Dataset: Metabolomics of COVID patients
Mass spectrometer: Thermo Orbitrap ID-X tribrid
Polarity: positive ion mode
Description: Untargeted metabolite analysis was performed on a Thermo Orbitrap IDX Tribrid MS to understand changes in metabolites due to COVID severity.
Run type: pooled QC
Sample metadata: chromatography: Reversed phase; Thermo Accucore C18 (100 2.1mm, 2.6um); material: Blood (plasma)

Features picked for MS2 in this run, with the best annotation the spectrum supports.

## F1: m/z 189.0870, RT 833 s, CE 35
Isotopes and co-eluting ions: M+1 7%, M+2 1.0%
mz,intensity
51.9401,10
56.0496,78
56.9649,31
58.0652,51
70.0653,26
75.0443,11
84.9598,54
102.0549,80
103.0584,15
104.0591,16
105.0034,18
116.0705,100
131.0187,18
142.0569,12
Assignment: Fragments: 116.0705 C5H10NO2+, 102.0549 C4H8NO2+, 75.0443 C3H7O2+, 70.0653 C4H8N+, 58.0652 C3H8N+, 56.0496 C3H6N+. The ion is C7H13N2O4+.

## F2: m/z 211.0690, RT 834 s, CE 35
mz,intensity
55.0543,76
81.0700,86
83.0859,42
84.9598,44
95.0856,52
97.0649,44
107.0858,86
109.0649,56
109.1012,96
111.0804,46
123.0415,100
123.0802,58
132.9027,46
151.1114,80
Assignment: The ion is C7H12N2NaO4+. Another ion of the same compound would help confirm this.

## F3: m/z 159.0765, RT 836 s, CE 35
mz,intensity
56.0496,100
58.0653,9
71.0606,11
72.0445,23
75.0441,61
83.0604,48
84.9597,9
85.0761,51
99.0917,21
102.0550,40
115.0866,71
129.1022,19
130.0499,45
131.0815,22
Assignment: The ion is C6H11N2O3+.

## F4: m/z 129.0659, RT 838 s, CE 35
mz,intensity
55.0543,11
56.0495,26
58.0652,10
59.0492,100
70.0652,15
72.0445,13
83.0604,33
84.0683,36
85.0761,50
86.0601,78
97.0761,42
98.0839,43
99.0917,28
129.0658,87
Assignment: Fragment formulas: 86.0601 C4H8NO+, 59.0492 C3H7O+. The ion is C5H9N2O2+.

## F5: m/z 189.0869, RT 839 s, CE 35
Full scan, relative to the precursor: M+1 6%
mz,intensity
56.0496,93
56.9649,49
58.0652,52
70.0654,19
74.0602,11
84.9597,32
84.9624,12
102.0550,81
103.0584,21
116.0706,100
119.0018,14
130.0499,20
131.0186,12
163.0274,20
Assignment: Main product ions: 116.0706 C5H10NO2+, 102.0550 C4H8NO2+, 56.0496 C3H6N+. The ion is C7H13N2O4+.

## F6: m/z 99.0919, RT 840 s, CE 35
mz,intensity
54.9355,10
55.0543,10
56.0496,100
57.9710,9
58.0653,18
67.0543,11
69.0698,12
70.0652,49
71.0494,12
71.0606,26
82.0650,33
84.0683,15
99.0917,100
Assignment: Main product ions: 70.0652 C4H8N+, 56.0496 C3H6N+. The ion is C5H11N2+.

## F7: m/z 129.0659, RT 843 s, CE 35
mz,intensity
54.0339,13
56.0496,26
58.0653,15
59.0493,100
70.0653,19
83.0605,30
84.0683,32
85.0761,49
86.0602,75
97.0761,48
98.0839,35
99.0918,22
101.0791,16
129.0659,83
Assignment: The ion is C5H9N2O2+.

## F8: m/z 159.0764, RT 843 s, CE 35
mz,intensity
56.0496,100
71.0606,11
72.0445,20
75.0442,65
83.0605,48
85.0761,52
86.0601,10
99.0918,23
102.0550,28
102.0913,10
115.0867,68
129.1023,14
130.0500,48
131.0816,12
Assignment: Fragment formulas: 115.0867 C5H11N2O+, 85.0761 C4H9N2+, 75.0442 C3H7O2+, 56.0496 C3H6N+. The ion is C6H11N2O3+.

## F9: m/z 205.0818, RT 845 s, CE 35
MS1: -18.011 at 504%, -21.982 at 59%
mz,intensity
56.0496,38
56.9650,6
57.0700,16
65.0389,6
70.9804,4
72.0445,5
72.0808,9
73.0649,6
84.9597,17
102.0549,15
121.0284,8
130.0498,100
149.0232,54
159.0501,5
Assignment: Peaks explained: 130.0498 C5H8NO3+, 56.0496 C3H6N+. Likely formula C7H12N2O5 ([M+H]+, ion C7H13N2O5+). Class: Carboxylic acids and derivatives.
Structure candidates for C7H12N2O5 [M+H]+, most likely first: 0.18 O=CN(CCNCC(=O)O)CC(=O)O (in silico) | 0.04 glycyl-glutamate, NCC(=O)NC(CCC(=O)O)C(=O)O | 0.78 other

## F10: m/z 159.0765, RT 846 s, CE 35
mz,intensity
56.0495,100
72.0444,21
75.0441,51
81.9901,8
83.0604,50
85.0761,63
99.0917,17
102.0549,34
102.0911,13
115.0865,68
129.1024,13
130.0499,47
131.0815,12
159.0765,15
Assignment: Fragment formulas: 115.0865 C5H11N2O+, 85.0761 C4H9N2+, 75.0441 C3H7O2+, 56.0495 C3H6N+. The ion is C6H11N2O3+.

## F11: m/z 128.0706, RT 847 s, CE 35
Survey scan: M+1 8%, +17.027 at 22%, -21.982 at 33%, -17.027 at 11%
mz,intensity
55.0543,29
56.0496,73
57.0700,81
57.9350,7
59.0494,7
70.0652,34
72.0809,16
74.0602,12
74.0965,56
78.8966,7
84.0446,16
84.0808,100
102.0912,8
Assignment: Peaks explained: 84.0808 C5H10N+, 57.0700 C4H9+. The ion is C6H10NO2+.

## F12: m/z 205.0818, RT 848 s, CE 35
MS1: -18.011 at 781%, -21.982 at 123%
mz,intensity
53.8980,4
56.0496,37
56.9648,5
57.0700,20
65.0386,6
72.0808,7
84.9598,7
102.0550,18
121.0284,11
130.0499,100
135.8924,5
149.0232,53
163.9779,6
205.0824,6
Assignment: Peaks explained: 130.0499 C5H8NO3+, 57.0700 C4H9+, 56.0496 C3H6N+. Likely formula C7H12N2O5 ([M+H]+, ion C7H13N2O5+). Class: Carboxylic acids and derivatives.
Structure candidates for C7H12N2O5 [M+H]+, most likely first: 0.18 O=CN(CCNCC(=O)O)CC(=O)O (in silico) | 0.04 glycyl-glutamate, NCC(=O)NC(CCC(=O)O)C(=O)O | 0.78 other

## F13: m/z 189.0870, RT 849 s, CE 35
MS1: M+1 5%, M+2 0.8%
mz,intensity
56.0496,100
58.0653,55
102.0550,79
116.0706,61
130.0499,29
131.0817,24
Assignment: Assigned ions: 116.0706 C5H10NO2+, 102.0550 C4H8NO2+, 58.0653 C3H8N+, 56.0496 C3H6N+. The ion is C7H13N2O4+.

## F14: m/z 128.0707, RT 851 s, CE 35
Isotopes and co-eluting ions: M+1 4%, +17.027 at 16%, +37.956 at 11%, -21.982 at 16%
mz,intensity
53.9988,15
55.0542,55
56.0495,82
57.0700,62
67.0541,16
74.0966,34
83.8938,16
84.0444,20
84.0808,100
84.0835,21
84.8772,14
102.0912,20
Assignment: The ion is C6H10NO2+.

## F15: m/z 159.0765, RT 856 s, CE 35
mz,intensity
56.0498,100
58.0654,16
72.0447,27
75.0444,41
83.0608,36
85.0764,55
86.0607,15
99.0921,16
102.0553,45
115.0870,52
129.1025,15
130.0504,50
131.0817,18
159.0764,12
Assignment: Fragments: 115.0870 C5H11N2O+, 85.0764 C4H9N2+, 56.0498 C3H6N+. The ion is C6H11N2O3+.

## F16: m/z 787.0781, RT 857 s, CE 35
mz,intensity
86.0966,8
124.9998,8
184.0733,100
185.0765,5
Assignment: No annotation.

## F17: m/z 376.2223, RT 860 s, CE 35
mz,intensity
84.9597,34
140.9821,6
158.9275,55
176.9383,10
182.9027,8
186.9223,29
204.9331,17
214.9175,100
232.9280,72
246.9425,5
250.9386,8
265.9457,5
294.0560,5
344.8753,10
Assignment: No confident match or formula.

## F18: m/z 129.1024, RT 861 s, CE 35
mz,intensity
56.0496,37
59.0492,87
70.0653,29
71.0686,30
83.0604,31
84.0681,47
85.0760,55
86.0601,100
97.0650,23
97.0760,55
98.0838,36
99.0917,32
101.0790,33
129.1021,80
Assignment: Main product ions: 97.0760 C5H9N2+, 86.0601 C4H8NO+, 85.0760 C4H9N2+, 59.0492 C3H7O+. The ion is C6H13N2O+.
Structure candidates for C6H12N2O [M+H]+, most likely first: 0.13 1-(methoxymethyl)-3-methyl-2H-imidazole, COCN1C=CN(C)C1 | 0.06 3-oxa-1,5-diazabicyclo[3.2.2]nonane, C1CN2CCN1COC2 | 0.81 other

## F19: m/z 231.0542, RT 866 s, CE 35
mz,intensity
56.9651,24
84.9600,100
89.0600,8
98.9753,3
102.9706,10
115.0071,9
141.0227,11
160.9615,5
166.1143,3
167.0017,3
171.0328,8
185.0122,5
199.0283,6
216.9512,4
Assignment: Unassigned.

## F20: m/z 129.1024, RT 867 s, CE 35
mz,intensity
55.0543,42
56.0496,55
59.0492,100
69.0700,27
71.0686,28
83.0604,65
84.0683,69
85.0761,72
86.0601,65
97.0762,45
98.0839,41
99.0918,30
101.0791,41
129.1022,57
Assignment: Fragment formulas: 85.0761 C4H9N2+, 59.0492 C3H7O+. The ion is C6H13N2O+.
Structure candidates for C6H12N2O [M+H]+, most likely first: 0.13 1-(methoxymethyl)-3-methyl-2H-imidazole, COCN1C=CN(C)C1 | 0.06 3-oxa-1,5-diazabicyclo[3.2.2]nonane, C1CN2CCN1COC2 | 0.81 other
